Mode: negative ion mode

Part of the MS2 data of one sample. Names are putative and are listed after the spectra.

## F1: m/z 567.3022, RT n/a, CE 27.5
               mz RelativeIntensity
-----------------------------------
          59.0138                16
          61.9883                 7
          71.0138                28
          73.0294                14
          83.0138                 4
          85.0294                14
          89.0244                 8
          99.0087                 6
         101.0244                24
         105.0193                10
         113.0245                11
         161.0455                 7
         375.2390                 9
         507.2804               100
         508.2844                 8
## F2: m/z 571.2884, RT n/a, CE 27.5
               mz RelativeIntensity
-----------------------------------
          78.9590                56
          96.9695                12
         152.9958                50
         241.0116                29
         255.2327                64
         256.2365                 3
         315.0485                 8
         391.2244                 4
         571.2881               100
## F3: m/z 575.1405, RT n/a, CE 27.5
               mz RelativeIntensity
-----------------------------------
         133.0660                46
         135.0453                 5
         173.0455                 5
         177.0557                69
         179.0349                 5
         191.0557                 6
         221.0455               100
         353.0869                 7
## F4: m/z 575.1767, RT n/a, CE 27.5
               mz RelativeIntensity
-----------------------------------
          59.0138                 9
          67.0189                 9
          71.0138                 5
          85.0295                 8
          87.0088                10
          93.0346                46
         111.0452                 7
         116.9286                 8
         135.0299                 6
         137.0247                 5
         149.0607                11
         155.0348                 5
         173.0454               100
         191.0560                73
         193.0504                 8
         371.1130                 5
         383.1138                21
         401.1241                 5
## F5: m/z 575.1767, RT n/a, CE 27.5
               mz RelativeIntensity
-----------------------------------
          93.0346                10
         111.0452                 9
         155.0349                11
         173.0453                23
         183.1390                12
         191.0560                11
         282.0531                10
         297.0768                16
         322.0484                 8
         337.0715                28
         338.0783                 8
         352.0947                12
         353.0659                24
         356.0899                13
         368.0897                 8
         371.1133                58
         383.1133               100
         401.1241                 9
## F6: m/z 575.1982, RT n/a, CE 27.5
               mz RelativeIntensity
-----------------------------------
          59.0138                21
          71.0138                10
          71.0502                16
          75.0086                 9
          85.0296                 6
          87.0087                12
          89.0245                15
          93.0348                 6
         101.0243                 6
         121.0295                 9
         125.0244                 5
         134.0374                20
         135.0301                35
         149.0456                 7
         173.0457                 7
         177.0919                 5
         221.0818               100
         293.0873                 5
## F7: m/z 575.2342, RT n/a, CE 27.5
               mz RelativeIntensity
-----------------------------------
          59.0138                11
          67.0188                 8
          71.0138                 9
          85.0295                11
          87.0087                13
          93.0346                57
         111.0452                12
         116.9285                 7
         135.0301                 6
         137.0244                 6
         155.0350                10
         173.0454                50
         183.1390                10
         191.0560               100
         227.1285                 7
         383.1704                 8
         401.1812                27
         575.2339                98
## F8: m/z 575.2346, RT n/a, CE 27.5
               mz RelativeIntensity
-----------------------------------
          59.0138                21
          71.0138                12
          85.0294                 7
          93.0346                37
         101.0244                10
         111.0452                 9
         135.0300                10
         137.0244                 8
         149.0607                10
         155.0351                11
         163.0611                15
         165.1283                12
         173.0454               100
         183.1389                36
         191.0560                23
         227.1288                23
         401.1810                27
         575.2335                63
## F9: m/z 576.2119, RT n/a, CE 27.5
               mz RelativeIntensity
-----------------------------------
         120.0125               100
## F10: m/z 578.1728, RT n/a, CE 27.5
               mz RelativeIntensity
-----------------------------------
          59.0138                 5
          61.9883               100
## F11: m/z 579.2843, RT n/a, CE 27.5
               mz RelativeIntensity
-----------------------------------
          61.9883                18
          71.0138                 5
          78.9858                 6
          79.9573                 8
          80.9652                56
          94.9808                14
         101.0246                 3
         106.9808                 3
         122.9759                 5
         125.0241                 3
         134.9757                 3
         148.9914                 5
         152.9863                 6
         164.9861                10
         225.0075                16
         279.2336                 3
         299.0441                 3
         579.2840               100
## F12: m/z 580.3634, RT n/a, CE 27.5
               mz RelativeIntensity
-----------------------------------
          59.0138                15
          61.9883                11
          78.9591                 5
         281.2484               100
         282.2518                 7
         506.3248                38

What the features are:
F1 (567.3022): Ion formula C26H47O13-; adduct and structure open. (p = 1.00).
Assigned peaks: 59.0138 = C2H3O2-; 71.0138 = C3H3O2-; 73.0294 = C3H5O2-; 83.0138 = C4H3O2-; 85.0294 = C4H5O2-; 89.0244 = C3H5O3-; 99.0087 = C4H3O3-; 101.0244 = C4H5O3-; 105.0193 = C3H5O4-; 113.0245 = C5H5O3-; 161.0455 = C6H9O5-; 375.2390 = C19H35O7-; 507.2804 = C24H43O11- (C2H4O2 lost)
F2 (571.2884): [M-H]- of LPI 16:0, C25H49O12P (rule-based lipid annotation).
Assigned peaks: 78.9590 = O3P-; 96.9695 = H2O4P-; 152.9958 = C3H6O5P-; 241.0116 = C6H10O8P-; 255.2327 = C16H31O2-; 315.0485 = C9H16O10P-; 571.2881 = precursor
F3 (575.1405): Ion C27H27O14-, likely [M-H]- of C27H28O14; structure open.
Assigned peaks: 133.0660 = C9H9O-; 135.0453 = C8H7O2-; 173.0455 = C7H9O5-; 177.0557 = C10H9O3-; 179.0349 = C9H7O4-; 191.0557 = C7H11O6-; 221.0455 = C11H9O5-
F4 (575.1767): Ion formula probably C28H31O13-. (p = 0.86).
Assigned peaks: 59.0138 = C2H3O2-; 67.0189 = C4H3O-; 71.0138 = C3H3O2-; 85.0295 = C4H5O2-; 87.0088 = C3H3O3-; 93.0346 = C6H5O-; 111.0452 = C6H7O2-; 135.0299 = C4H7O5-; 137.0247 = C7H5O3-; 149.0607 = C9H9O2-; 155.0348 = C7H7O4-; 173.0454 = C7H9O5-; 191.0560 = C7H11O6-; 193.0504 = C10H9O4-; 371.1130 = C20H19O7-; 383.1138 = C21H19O7-; 401.1241 = C21H21O8-
F5 (575.1767): Ion C28H31O13-, likely [M-H]- of C28H32O13; structure open.
Assigned peaks: 93.0346 = C6H5O-; 111.0452 = C6H7O2-; 155.0349 = C7H7O4-; 173.0453 = C7H9O5-; 183.1390 = C11H19O2-; 191.0560 = C7H11O6-; 282.0531 = C16H10O5-•; 297.0768 = C17H13O5-; 337.0715 = C19H13O6-; 352.0947 = C20H16O6-•; 356.0899 = C19H16O7-•; 371.1133 = C20H19O7-; 383.1133 = C21H19O7-; 401.1241 = C21H21O8-
Candidates for C28H32O13 [M-H]-, with the chance of each: COc1cc(C2Oc3c(OC)cc(C=CC(=O)OC4CC(O)(C(=O)O)CC(O)C4O)cc3C2CO)cc(OC)c1O (in silico) (0.16); other (0.84)
F6 (575.1982): Ion formula C25H35O15-; adduct and structure open.
Assigned peaks: 59.0138 = C2H3O2-; 71.0138 = C3H3O2-; 71.0502 = C4H7O-; 75.0086 = C2H3O3-; 85.0296 = C4H5O2-; 87.0087 = C3H3O3-; 89.0245 = C3H5O3-; 93.0348 = C6H5O-; 101.0243 = C4H5O3-; 121.0295 = C7H5O2-; 125.0244 = C6H5O3-; 134.0374 = C8H6O2-•; 135.0301 = C4H7O5-; 149.0456 = C5H9O5-; 173.0457 = C7H9O5-; 177.0919 = C11H13O2-; 221.0818 = C12H13O4-; 293.0873 = C11H17O9-
F7 (575.2342): Ion formula C26H39O14-; adduct and structure open.
Assigned peaks: 59.0138 = C2H3O2-; 67.0188 = C4H3O-; 71.0138 = C3H3O2-; 85.0295 = C4H5O2-; 87.0087 = C3H3O3-; 93.0346 = C6H5O-; 111.0452 = C6H7O2-; 135.0301 = C4H7O5-; 137.0244 = C7H5O3-; 155.0350 = C7H7O4-; 173.0454 = C7H9O5-; 183.1390 = C11H19O2-; 191.0560 = C7H11O6-; 227.1285 = C12H19O4-; 383.1704 = C19H27O8-; 401.1812 = C19H29O9-; 575.2339 = precursor
F8 (575.2346): Ion formula C26H39O14-; adduct and structure open. (p = 0.96).
Assigned peaks: 59.0138 = C2H3O2-; 71.0138 = C3H3O2-; 85.0294 = C4H5O2-; 93.0346 = C6H5O-; 101.0244 = C4H5O3-; 111.0452 = C6H7O2-; 135.0300 = C4H7O5-; 137.0244 = C7H5O3-; 149.0607 = C9H9O2-; 155.0351 = C7H7O4-; 163.0611 = C6H11O5-; 165.1283 = C11H17O-; 173.0454 = C7H9O5-; 183.1389 = C11H19O2-; 191.0560 = C7H11O6-; 227.1288 = C12H19O4-; 401.1810 = C19H29O9-; 575.2335 = precursor
F9 (576.2119): Unassigned.
F10 (578.1728): Level 4: C23H32NO16-.
Assigned peaks: 59.0138 = C2H3O2-
F11 (579.2843): Ion formula C27H47O11S-; adduct and structure open. Class: Glycerolipids.
Assigned peaks: 71.0138 = C3H3O2-; 78.9858 = CH3O2S-; 80.9652 = HO3S-; 94.9808 = CH3O3S-; 101.0246 = C4H5O3-; 106.9808 = C2H3O3S-; 122.9759 = C2H3O4S-; 125.0241 = C6H5O3-; 134.9757 = C3H3O4S-; 148.9914 = C4H5O4S-; 152.9863 = C3H5O5S-; 164.9861 = C4H5O5S-; 225.0075 = C6H9O7S-; 279.2336 = C18H31O2-; 299.0441 = C9H15O9S-; 579.2840 = precursor
F12 (580.3634): Ion formula C28H55NO9P-; adduct and structure open. (p = 1.00).
Assigned peaks: 59.0138 = C2H3O2-; 78.9591 = O3P-; 281.2484 = C18H33O2-; 506.3248 = C25H49NO7P- (C3H6O2 lost)
